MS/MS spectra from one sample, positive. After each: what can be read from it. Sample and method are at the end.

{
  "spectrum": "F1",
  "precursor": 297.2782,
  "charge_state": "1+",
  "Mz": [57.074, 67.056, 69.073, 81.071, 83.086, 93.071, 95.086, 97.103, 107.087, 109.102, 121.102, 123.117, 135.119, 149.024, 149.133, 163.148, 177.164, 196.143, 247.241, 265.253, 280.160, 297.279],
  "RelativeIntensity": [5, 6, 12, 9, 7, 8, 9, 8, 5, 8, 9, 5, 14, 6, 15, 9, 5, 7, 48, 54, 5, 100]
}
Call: Composition C19H37O2+; not identified further. Estimated probability 1.00. Retention 4.8 min.
Fragment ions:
- m/z 297.279 C19H37O2+ precursor
- m/z 265.253 C18H33O+
- m/z 247.241 C18H31+
- m/z 163.148 C12H19+
- m/z 149.133 C11H17+
- m/z 123.117 C9H15+
- m/z 121.102 C9H13+
- m/z 109.102 C8H13+
- m/z 95.086 C7H11+
- m/z 93.071 C7H9+
- m/z 83.086 C6H11+
- m/z 81.071 C6H9+

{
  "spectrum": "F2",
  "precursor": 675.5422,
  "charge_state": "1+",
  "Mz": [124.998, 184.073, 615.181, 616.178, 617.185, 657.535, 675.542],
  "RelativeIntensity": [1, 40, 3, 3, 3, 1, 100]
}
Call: SM 32:1;O2, C37H75N2O6P, [M+H]+; sphingomyelin by its class-specific fragments. Retention 5.4 min.
Fragment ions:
- m/z 675.542 C37H76N2O6P+ precursor
- m/z 184.073 C5H15NO4P+

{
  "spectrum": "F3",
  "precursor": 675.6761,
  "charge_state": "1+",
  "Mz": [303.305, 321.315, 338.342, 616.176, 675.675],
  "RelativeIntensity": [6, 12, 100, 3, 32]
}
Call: Composition C44H87N2O2+; not identified further. Estimated probability 0.98. Retention 4.5 min.
Fragment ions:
- m/z 675.675 C44H87N2O2+ precursor
- m/z 338.342 C22H44NO+
- m/z 321.315 C22H41O+
- m/z 303.305 C22H39+

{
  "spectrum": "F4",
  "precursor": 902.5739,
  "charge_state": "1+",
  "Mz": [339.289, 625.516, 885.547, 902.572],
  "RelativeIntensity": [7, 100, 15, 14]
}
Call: C47H85NO13P+; most likely C47H81O13P as [M+NH4]+. No structure assigned. Estimated probability 1.00. Retention 5.3 min.
Fragment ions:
- m/z 902.572 C47H85NO13P+ precursor
- m/z 885.547 C47H82O13P+
- m/z 339.289 C21H39O3+

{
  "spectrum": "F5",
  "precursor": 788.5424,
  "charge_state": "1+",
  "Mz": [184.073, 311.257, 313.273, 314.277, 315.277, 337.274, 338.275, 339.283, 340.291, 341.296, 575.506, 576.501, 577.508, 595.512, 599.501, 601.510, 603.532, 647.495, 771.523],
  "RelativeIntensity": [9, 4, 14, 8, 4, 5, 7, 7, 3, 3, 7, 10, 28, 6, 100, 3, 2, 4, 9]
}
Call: Composition C42H79NO10P+; not identified further. Class: Glycerophospholipids. Estimated probability 0.97. Retention 5.4 min.
Fragment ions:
- m/z 771.523 C42H76O10P+
- m/z 599.501 C39H67O4+
- m/z 595.512 C40H67O3+
- m/z 576.501 C36H66NO4+
- m/z 337.274 C21H37O3+
- m/z 313.273 C19H37O3+
- m/z 311.257 C19H35O3+
- m/z 184.073 C5H15NO4P+

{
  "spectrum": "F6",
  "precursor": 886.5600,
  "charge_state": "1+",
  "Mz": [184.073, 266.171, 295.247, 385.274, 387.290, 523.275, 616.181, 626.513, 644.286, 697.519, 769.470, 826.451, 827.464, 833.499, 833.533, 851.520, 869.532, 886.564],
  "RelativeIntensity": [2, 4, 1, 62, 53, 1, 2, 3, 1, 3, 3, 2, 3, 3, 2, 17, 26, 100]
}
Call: C50H81NO10P+; most likely C50H77O10P as [M+NH4]+. No structure assigned. Estimated probability 0.96. Retention 4.9 min.
Fragment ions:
- m/z 886.564 C50H81NO10P+ precursor
- m/z 869.532 C50H78O10P+
- m/z 851.520 C50H76O9P+
- m/z 387.290 C25H39O3+

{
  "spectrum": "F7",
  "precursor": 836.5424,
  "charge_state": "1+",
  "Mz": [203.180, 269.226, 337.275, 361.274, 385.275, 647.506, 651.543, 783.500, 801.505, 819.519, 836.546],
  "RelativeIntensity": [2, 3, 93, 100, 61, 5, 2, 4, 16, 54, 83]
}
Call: C46H79NO10P+; most likely C46H75O10P as [M+NH4]+. No structure assigned. Estimated probability 0.99. Retention 4.6 min.
Fragment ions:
- m/z 836.546 C46H79NO10P+ precursor
- m/z 819.519 C46H76O10P+
- m/z 801.505 C46H74O9P+
- m/z 385.275 C25H37O3+
- m/z 361.274 C23H37O3+
- m/z 337.275 C21H37O3+

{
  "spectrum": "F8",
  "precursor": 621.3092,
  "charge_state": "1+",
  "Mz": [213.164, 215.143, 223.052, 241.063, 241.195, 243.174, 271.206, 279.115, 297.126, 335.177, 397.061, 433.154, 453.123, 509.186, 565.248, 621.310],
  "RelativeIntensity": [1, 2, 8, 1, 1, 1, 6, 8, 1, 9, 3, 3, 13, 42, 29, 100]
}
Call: C33H51O7P2+; most likely C33H50O7P2 as [M+H]+. No structure assigned. Class: Benzene and substituted derivatives. Estimated probability 0.94. Retention 4.8 min.
Fragment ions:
- m/z 621.310 C33H51O7P2+ precursor
- m/z 565.248 C29H43O7P2+
- m/z 509.186 C25H35O7P2+
- m/z 453.123 C21H27O7P2+
- m/z 433.154 C19H31O7P2+
- m/z 397.061 C17H19O7P2+
- m/z 279.115 C15H20O3P+
- m/z 271.206 C19H27O+
- m/z 223.052 C11H12O3P+
- m/z 215.143 C15H19O+
Chance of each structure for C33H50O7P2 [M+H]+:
- CC(C)(C)c1ccc(OP2OCC3(CO2)COP(=O)(Oc2ccc(C(C)(C)C)cc2C(C)(C)C)OC3)c(C(C)(C)C)c1 30%
- CC(C)(C)c1ccc(OP2(=O)OCC3(CO2)COP(=O)(c2ccc(C(C)(C)C)cc2C(C)(C)C)OC3)c(C(C)(C)C)c1 (in silico) 4%
- none of these 66%

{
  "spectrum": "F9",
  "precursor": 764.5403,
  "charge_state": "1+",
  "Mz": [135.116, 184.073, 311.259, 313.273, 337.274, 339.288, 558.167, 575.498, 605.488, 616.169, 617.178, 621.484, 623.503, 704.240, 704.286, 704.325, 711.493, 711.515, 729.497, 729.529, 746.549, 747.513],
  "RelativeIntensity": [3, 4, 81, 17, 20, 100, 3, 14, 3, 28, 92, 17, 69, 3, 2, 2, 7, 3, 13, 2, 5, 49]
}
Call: Ion formula probably C40H79NO10P+. Retention 5.0 min.
Fragment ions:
- m/z 747.513 C40H76O10P+
- m/z 711.493 C40H72O8P+
- m/z 623.503 C34H72O7P+
- m/z 621.484 C34H70O7P+
- m/z 339.288 C21H39O3+
- m/z 337.274 C21H37O3+
- m/z 313.273 C19H37O3+
- m/z 311.259 C19H35O3+
- m/z 184.073 C5H15NO4P+

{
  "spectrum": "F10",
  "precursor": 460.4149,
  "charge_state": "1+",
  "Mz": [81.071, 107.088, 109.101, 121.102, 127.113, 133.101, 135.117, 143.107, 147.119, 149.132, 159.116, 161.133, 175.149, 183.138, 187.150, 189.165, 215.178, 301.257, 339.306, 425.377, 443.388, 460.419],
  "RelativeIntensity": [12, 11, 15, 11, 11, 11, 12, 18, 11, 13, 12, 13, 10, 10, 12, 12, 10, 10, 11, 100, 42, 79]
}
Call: C30H54NO2+; most likely C30H50O2 as [M+NH4]+. No structure assigned. Estimated probability 0.93. Retention 5.0 min.
Fragment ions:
- m/z 460.419 C30H54NO2+ precursor
- m/z 443.388 C30H51O2+
- m/z 425.377 C30H49O+
- m/z 215.178 C16H23+
- m/z 189.165 C14H21+
- m/z 183.138 C11H19O2+
- m/z 175.149 C13H19+
- m/z 161.133 C12H17+
- m/z 149.132 C11H17+
- m/z 143.107 C8H15O2+
- m/z 135.117 C10H15+
- m/z 133.101 C10H13+
- m/z 127.113 C8H15O+
- m/z 121.102 C9H13+
- m/z 109.101 C8H13+

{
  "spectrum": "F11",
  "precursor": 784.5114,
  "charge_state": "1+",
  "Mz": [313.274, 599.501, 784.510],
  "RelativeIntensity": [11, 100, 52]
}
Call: Composition C42H75NO10P+; not identified further. Estimated probability 1.00. Retention 5.2 min.
Fragment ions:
- m/z 784.510 C42H75NO10P+ precursor
- m/z 599.501 C39H67O4+
- m/z 313.274 C19H37O3+

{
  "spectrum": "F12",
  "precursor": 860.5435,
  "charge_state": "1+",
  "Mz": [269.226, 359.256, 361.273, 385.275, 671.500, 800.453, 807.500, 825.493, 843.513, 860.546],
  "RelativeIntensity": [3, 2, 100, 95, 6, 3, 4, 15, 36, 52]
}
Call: Ion formula probably C48H79NO10P+. Retention 4.6 min.
Fragment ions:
- m/z 860.546 C48H79NO10P+ precursor
- m/z 843.513 C48H76O10P+
- m/z 807.500 C48H72O8P+
- m/z 385.275 C25H37O3+
- m/z 361.273 C23H37O3+

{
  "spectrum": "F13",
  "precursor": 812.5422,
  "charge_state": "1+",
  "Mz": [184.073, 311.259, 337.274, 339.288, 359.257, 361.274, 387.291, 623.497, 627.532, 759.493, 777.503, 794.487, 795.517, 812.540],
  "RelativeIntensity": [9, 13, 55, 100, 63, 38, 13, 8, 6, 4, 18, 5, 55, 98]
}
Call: Ion formula probably C44H79NO10P+. Retention 4.7 min.
Fragment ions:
- m/z 812.540 C44H79NO10P+ precursor
- m/z 795.517 C44H76O10P+
- m/z 777.503 C44H74O9P+
- m/z 627.532 C41H71O4+
- m/z 387.291 C25H39O3+
- m/z 361.274 C23H37O3+
- m/z 359.257 C23H35O3+
- m/z 339.288 C21H39O3+
- m/z 337.274 C21H37O3+
- m/z 311.259 C19H35O3+
- m/z 184.073 C5H15NO4P+

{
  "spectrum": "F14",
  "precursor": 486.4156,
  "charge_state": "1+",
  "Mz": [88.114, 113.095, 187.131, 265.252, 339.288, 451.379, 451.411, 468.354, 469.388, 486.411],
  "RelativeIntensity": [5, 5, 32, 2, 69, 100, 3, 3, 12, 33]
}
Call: diacylglycerol; DG 7:0_18:1; C28H52O5; [M+NH4]+. Retention 5.2 min.
Fragment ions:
- m/z 486.411 C28H56NO5+ precursor
- m/z 469.388 C28H53O5+
- m/z 451.379 C28H51O4+
- m/z 339.288 C21H39O3+
- m/z 113.095 C7H13O+

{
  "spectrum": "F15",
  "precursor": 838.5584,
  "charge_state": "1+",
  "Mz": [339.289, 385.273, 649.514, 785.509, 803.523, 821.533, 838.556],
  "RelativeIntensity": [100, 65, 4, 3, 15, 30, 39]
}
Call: Ion formula probably C46H81NO10P+. Retention 5.1 min.
Fragment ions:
- m/z 838.556 C46H81NO10P+ precursor
- m/z 821.533 C46H78O10P+
- m/z 803.523 C46H76O9P+
- m/z 339.289 C21H39O3+

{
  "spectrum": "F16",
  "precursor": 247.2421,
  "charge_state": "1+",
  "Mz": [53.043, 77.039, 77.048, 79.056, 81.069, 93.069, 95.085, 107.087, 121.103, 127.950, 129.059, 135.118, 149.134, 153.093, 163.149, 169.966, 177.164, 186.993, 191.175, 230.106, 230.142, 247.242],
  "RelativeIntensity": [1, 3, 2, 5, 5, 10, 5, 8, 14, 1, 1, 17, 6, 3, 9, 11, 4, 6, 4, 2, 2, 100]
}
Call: Composition C18H31+; not identified further. Estimated probability 0.91. Retention 5.3 min.
Fragment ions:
- m/z 247.242 C18H31+ precursor
- m/z 177.164 C13H21+
- m/z 163.149 C12H19+
- m/z 149.134 C11H17+
- m/z 135.118 C10H15+
- m/z 95.085 C7H11+
- m/z 93.069 C7H9+
- m/z 81.069 C6H9+
- m/z 77.039 C6H5+

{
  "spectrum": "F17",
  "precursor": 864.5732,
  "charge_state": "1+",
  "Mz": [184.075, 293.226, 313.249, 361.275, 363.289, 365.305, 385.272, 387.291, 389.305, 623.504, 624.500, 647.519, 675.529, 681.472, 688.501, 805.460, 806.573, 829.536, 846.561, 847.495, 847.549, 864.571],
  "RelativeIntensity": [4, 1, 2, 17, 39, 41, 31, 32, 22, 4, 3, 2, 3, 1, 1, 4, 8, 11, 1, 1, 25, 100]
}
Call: Composition C48H83NO10P+; not identified further. Estimated probability 0.91. Retention 5.1 min.
Fragment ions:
- m/z 864.571 C48H83NO10P+ precursor
- m/z 847.549 C48H80O10P+
- m/z 829.536 C48H78O9P+
- m/z 806.573 C46H81NO8P+
- m/z 389.305 C25H41O3+
- m/z 387.291 C25H39O3+
- m/z 365.305 C23H41O3+
- m/z 363.289 C23H39O3+
- m/z 361.275 C23H37O3+
- m/z 184.075 C12H10NO+

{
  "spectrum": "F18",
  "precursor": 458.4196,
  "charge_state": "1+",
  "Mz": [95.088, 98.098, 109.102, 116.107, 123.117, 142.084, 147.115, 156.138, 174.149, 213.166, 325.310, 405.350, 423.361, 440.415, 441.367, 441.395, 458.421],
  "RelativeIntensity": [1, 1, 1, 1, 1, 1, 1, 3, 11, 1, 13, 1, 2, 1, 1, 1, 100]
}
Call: C27H56NO4+; most likely C27H55NO4 as [M+H]+. No structure assigned. Estimated probability 0.92. Retention 5.2 min.
Fragment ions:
- m/z 458.421 C27H56NO4+ precursor
- m/z 441.395 C27H53O4+
- m/z 325.310 C21H41O2+
- m/z 174.149 C9H20NO2+
- m/z 156.138 C9H18NO+
- m/z 123.117 C9H15+
- m/z 116.107 C6H14NO+
- m/z 109.102 C8H13+
Chance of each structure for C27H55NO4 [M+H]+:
- CCCCCCCCCCCCCCCCCC(=O)OC(C)CN(CC(C)O)CC(C)O (in silico) 10%
- none of these 90%

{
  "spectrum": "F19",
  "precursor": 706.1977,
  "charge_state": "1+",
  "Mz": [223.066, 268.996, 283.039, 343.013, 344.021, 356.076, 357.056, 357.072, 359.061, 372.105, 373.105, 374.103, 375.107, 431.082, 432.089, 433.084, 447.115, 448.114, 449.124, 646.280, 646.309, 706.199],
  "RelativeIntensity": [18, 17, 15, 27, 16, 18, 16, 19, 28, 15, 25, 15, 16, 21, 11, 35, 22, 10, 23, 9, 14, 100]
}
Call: Formula only (level 4): ion C30H35F3NO15+; adduct uncertain. Retention 4.7 min.
Fragment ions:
- m/z 706.199 C30H35F3NO15+ precursor
- m/z 268.996 C4H7F2O11+

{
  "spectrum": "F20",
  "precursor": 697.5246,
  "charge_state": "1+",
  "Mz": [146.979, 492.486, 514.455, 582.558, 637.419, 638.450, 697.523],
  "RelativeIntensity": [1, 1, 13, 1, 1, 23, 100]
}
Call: Lipid SM 32:1;O2 (C37H75N2O6P, [M+Na]+); chains and positions are not fixed. Estimated probability 0.96. Retention 5.3 min.
Fragment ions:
- m/z 697.523 C37H75N2NaO6P+ precursor
- m/z 638.450 C34H66NNaO6P+

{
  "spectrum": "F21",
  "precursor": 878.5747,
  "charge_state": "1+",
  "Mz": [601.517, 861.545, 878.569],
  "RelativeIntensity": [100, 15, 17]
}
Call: C45H85NO13P+; most likely C45H81O13P as [M+NH4]+. No structure assigned. Class: Glycerophospholipids. Estimated probability 0.95. Retention 5.3 min.
Fragment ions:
- m/z 878.569 C45H85NO13P+ precursor
- m/z 861.545 C45H82O13P+
- m/z 601.517 C39H69O4+

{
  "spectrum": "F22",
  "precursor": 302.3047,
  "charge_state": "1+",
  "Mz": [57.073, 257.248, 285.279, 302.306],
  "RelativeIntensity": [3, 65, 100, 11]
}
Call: Composition C18H40NO2+; not identified further. Estimated probability 1.00. Retention 5.1 min.
Fragment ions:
- m/z 302.306 C18H40NO2+ precursor
- m/z 285.279 C18H37O2+
- m/z 257.248 C16H33O2+

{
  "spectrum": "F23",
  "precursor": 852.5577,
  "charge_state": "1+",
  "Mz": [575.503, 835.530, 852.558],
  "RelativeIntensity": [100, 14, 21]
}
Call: C43H83NO13P+; most likely C43H79O13P as [M+NH4]+. No structure assigned. Estimated probability 0.97. Retention 5.2 min.
Fragment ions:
- m/z 852.558 C43H83NO13P+ precursor
- m/z 835.530 C43H80O13P+
- m/z 575.503 C37H67O4+

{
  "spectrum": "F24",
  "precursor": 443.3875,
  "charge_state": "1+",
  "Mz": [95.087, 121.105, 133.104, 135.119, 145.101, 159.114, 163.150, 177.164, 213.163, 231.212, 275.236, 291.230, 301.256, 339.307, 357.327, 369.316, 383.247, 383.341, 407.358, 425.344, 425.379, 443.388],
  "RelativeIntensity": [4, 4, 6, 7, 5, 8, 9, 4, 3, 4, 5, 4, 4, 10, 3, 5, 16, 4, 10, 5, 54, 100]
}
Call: Composition C30H51O2+; not identified further. Estimated probability 0.99. Retention 5.1 min.
Fragment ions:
- m/z 443.388 C30H51O2+ precursor
- m/z 425.379 C30H49O+
- m/z 369.316 C26H41O+
- m/z 339.307 C25H39+
- m/z 291.230 C19H31O2+
- m/z 275.236 C19H31O+
- m/z 231.212 C17H27+
- m/z 213.163 C16H21+
- m/z 177.164 C13H21+
- m/z 145.101 C11H13+
Chance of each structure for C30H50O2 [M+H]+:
- CC(CCC1OC1(C)C)C1CCC2(C)C3=C(CCC12C)C1(C)CCC(O)C(C)(C)C1CC3 10%
- Myricadiol, CC1(C)CCC2(CO)CC=C3C(C)(CCC4C3(C)CCC3C(C)(C)C(O)CCC43C)C2C1 4%
- none of these 86%

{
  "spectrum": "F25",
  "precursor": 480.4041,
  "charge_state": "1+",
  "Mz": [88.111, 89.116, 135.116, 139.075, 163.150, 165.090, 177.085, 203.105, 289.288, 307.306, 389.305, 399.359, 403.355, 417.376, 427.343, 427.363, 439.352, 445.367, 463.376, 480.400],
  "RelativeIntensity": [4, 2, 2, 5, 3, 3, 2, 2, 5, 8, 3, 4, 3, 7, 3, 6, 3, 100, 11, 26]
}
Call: C29H54NO4+; most likely C29H50O4 as [M+NH4]+. No structure assigned. Estimated probability 0.93. Retention 5.0 min.
Fragment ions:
- m/z 480.400 C29H54NO4+ precursor
- m/z 463.376 C29H51O4+
- m/z 445.367 C29H49O3+
- m/z 289.288 C21H37+
- m/z 139.075 C8H11O2+

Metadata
Organism: Mus musculus
Treatment: 5% ethanol diet, 10 days
Genotype: control (shLacz adenovirus)
Method: positive mode
Material: liver tissue (pooled)
Dataset: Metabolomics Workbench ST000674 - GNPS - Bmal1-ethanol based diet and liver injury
Keywords: Metabolomics Workbench, ST000674, MS analysis
